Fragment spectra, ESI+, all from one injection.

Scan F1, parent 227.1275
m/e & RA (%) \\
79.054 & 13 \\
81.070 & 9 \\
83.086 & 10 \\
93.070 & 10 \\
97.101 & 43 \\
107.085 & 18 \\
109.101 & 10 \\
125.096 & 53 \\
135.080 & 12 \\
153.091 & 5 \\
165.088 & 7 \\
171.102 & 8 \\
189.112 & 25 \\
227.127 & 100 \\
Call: Composition C12H19O4+; not identified further. (p = 1.00). RT 285 s.

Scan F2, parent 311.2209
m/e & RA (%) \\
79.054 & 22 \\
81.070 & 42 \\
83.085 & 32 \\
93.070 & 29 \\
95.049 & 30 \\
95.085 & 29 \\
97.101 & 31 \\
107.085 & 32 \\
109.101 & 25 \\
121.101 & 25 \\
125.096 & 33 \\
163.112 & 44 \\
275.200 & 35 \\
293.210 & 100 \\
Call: Composition C18H31O4+; not identified further. (p = 1.00). RT 292 s.

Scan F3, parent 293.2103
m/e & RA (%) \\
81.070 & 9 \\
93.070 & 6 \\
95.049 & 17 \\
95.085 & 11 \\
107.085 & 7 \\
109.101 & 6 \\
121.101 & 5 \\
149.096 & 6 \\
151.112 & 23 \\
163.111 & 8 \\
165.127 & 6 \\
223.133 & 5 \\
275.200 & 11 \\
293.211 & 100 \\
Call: Composition C18H29O3+; not identified further. Class: Fatty Acyls. (p = 1.00). RT 324 s.

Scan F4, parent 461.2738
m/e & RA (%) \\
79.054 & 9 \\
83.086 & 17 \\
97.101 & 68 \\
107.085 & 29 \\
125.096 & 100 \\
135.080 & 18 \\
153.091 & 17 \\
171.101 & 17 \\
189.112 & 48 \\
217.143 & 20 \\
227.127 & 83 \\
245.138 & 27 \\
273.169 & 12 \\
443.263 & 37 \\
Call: Ion C23H41O9+, likely [M+H]+ of C23H40O9; structure open. Class: Glycerolipids. (p = 1.00). RT 314 s.

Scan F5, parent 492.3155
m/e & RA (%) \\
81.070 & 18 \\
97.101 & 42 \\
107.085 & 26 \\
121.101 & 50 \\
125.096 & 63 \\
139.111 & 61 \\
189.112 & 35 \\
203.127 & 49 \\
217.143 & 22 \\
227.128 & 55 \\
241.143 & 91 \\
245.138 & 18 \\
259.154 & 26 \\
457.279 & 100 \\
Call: Ion C24H46NO9+, likely [M+NH4]+ of C24H42O9; structure open. (p = 1.00). RT 327 s.

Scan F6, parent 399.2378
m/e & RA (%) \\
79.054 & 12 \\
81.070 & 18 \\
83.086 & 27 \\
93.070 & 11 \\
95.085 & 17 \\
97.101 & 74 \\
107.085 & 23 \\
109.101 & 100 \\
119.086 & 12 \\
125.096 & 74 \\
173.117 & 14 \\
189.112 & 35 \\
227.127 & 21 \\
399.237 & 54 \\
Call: Composition C21H35O7+; not identified further. (p = 0.94). RT 281 s.

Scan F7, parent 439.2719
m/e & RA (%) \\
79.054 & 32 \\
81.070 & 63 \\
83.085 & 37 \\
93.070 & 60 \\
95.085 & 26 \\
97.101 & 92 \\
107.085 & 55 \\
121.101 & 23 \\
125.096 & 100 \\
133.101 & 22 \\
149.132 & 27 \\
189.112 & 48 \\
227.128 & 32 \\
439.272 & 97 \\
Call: Formula C21H42O7S ([M+H]+), rings plus double bonds: 1. No structure assigned. RT 288 s.

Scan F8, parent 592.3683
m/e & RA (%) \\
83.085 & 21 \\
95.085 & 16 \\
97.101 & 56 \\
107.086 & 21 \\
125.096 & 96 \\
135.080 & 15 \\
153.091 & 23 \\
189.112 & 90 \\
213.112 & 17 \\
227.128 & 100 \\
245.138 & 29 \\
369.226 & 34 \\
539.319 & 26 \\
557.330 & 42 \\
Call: Ion C29H54NO11+, likely [M+NH4]+ of C29H50O11; structure open. (p = 0.96). RT 322 s.

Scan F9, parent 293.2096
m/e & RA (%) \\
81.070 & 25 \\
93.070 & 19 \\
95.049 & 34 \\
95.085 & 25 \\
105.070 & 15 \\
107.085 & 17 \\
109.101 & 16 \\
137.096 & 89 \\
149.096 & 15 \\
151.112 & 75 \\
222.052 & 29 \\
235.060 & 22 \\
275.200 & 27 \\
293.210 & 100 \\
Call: Composition C18H29O3+; not identified further. (p = 1.00). RT 319 s.

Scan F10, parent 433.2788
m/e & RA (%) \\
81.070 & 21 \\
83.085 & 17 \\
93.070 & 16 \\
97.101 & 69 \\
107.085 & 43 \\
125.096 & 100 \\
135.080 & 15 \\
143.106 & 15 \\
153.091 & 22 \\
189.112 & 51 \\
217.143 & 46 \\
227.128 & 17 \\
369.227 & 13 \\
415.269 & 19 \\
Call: Ion C22H41O8+, likely [M+H]+ of C22H40O8; structure open. (p = 0.83). RT 324 s.

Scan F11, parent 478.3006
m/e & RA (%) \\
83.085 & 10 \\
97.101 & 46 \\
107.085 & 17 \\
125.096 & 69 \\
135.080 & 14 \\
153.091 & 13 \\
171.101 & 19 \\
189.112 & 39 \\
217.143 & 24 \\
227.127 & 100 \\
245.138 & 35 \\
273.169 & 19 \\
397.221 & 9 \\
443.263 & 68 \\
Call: Ion C23H44NO9+, likely [M+NH4]+ of C23H40O9; structure open. Class: Glycerolipids. (p = 0.99). RT 314 s.
Chance of each structure for C23H40O9 [M+NH4]+: CCOC(=O)CCCCCCCC(=O)OCC(O)COC(=O)CCCCCCCC(=O)O (in silico), p=8%; CCOC(=O)CCCCCCCC(=O)OCC(CO)OC(=O)CCCCCCCC(=O)O (in silico), p=6%; CCOC(=O)CCCCCCCC(=O)OC(CO)COC(=O)CCCCCCCC(=O)O (in silico), p=3%; something else, p=83%

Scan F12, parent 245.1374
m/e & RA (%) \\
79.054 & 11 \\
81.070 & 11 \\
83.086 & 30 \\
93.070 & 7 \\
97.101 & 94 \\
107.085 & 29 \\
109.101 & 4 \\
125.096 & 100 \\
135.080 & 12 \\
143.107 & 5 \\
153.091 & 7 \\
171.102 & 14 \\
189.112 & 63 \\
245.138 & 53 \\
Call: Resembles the [M+H]+ spectrum of Diethyl 2-methyl-3-oxosuccinate (CCOC(=O)C(=O)C(C)C(=O)OCC, m/z 203.0914); the precursor differs by +C3H6. (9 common, 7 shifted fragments) Formula C12H20O5, [M+H]+. The formula is firmer than the structure. RT 309 s.

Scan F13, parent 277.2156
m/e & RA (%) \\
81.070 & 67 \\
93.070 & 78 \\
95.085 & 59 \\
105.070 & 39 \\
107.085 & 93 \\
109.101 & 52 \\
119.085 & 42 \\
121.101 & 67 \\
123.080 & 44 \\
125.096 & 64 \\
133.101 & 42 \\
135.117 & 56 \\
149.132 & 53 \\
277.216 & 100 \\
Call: Composition C18H29O2+; not identified further. (p = 1.00). RT 290 s.

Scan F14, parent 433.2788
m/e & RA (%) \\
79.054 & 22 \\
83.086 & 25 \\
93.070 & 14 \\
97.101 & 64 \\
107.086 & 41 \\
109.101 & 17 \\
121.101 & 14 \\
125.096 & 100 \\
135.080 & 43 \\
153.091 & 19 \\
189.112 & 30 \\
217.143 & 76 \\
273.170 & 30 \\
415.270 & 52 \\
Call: Tentative composition C22H41O8+. (p = 0.88). RT 307 s.

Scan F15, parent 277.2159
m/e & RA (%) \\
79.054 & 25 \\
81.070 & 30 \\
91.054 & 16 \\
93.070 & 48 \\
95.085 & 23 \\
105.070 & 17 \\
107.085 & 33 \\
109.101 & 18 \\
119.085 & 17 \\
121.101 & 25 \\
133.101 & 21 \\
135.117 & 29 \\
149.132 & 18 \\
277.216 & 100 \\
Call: Composition C18H29O2+; not identified further. (p = 1.00). RT 304 s.

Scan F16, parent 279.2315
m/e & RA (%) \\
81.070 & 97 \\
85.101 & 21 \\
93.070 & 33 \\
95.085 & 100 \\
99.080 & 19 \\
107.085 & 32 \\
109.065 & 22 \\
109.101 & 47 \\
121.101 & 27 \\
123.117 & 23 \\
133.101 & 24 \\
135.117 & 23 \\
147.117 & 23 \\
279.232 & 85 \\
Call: Composition C18H31O2+; not identified further. (p = 1.00). RT 311 s.

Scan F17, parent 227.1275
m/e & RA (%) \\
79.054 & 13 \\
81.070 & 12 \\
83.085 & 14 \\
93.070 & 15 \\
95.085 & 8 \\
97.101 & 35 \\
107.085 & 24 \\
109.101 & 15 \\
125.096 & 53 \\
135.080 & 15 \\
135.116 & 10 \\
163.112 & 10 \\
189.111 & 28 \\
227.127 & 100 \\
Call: Composition C12H19O4+; not identified further. May be an in-source fragment. (p = 1.00). RT 299 s.

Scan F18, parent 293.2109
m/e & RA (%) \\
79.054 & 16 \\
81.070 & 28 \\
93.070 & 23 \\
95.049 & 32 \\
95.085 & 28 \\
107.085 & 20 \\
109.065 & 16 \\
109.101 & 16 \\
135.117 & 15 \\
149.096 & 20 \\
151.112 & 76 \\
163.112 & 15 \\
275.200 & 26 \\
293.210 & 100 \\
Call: Composition C18H29O3+; not identified further. (p = 1.00). RT 310 s.

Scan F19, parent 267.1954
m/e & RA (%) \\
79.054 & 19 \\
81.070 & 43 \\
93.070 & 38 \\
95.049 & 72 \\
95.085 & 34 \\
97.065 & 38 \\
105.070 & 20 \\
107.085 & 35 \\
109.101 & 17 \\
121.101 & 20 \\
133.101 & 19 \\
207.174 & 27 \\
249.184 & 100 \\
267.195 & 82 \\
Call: Composition C16H27O3+; not identified further. (p = 1.00). RT 288 s.

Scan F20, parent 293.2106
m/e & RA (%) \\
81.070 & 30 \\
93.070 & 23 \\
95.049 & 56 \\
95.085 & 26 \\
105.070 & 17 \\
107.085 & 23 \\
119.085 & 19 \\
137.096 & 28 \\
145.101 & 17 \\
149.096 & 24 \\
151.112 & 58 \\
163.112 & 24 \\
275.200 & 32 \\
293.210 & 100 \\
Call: Composition C18H29O3+; not identified further. (p = 1.00). RT 303 s.

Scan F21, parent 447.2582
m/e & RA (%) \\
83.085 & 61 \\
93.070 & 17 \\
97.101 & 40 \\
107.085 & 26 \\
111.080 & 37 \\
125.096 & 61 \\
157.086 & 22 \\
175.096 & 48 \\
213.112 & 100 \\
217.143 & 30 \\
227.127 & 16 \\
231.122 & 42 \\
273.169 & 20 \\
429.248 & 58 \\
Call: Ion C22H39O9+, likely [M+H]+ of C22H38O9; structure open. (p = 0.99). RT 301 s.

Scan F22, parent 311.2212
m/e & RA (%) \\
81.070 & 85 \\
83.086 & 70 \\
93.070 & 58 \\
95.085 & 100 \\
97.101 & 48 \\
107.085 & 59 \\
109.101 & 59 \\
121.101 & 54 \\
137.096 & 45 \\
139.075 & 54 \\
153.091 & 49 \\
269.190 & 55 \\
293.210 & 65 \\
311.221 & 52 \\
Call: Composition C18H31O4+; not identified further. (p = 0.99). RT 319 s.

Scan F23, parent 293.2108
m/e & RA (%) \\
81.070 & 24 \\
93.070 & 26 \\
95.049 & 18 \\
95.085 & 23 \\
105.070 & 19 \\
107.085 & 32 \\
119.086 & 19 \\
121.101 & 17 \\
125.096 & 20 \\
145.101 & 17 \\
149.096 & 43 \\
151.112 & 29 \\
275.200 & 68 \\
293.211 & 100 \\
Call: Composition C18H29O3+; not identified further. Class: Fatty Acyls. (p = 1.00). RT 285 s.

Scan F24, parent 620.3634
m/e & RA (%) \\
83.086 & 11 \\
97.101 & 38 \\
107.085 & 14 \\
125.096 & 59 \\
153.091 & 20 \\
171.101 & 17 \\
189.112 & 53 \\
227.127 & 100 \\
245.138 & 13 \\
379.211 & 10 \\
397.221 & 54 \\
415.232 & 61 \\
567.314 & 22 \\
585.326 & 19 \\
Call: Tentative composition C30H54NO12+. RT 313 s.

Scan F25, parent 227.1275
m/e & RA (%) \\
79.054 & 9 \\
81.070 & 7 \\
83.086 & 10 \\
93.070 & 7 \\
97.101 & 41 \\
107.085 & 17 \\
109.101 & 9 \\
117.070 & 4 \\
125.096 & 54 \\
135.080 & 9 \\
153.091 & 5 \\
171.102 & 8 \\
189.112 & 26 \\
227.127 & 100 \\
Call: Composition C12H19O4+; not identified further. (p = 1.00). RT 309 s.

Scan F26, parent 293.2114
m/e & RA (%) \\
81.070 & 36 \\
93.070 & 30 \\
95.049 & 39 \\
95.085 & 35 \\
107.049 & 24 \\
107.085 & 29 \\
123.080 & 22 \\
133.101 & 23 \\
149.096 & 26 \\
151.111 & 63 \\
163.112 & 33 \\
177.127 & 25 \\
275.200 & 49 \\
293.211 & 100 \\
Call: Composition C18H29O3+; not identified further. (p = 1.00). RT 297 s.

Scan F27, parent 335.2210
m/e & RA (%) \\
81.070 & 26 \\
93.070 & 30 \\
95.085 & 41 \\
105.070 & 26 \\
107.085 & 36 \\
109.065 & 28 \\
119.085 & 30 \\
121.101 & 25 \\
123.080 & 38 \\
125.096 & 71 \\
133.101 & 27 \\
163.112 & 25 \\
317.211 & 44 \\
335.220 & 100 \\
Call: Composition C20H31O4+; not identified further. (p = 1.00). RT 298 s.

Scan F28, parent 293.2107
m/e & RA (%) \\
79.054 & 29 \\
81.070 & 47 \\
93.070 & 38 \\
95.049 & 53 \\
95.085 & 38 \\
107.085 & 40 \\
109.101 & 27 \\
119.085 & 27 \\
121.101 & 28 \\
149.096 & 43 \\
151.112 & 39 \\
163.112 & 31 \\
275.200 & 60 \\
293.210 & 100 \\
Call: Composition C18H29O3+; not identified further. (p = 1.00). RT 291 s.

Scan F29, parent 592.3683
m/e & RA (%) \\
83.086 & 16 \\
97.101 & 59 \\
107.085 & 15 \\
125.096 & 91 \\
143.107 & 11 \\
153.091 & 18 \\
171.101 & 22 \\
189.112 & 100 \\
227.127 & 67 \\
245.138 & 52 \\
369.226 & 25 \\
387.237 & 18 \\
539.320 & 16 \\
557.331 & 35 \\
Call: Ion C29H54NO11+, likely [M+NH4]+ of C29H50O11; structure open. (p = 0.98). RT 316 s.

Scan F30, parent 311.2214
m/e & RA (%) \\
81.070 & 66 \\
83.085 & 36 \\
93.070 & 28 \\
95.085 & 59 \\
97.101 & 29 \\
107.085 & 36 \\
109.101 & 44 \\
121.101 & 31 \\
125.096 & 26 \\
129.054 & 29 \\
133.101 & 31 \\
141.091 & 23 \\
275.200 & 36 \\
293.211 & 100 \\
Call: Composition C18H31O4+; not identified further. Class: Fatty Acyls. (p = 1.00). RT 327 s.

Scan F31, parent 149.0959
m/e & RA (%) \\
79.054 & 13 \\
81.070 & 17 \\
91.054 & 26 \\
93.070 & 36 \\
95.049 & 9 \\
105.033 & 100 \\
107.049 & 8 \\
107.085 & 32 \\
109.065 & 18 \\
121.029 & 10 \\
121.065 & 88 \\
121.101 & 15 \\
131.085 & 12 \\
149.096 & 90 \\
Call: Composition C10H13O+; not identified further. (p = 1.00). RT 320 s.

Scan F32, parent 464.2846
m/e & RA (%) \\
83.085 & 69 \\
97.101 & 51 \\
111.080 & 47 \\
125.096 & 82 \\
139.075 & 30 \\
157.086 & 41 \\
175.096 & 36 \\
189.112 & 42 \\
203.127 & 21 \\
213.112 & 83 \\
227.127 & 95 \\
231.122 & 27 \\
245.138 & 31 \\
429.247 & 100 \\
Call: Ion C22H42NO9+, likely [M+NH4]+ of C22H38O9; structure open. Class: Glycerolipids. (p = 1.00). RT 299 s.

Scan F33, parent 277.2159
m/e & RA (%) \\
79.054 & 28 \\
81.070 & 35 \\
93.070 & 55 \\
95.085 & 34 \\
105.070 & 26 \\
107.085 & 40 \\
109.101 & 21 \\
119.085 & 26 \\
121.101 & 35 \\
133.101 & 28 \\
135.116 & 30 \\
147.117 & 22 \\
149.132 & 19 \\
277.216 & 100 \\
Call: Composition C18H29O2+; not identified further. (p = 1.00). RT 319 s.

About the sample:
Organism listed for the study: Homo sapiens
Mass spectrometer: Q Exactive
Study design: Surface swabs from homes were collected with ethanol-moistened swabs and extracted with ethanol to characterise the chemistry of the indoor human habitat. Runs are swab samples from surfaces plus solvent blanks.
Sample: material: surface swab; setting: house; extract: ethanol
Dataset: Homechem LCMS data
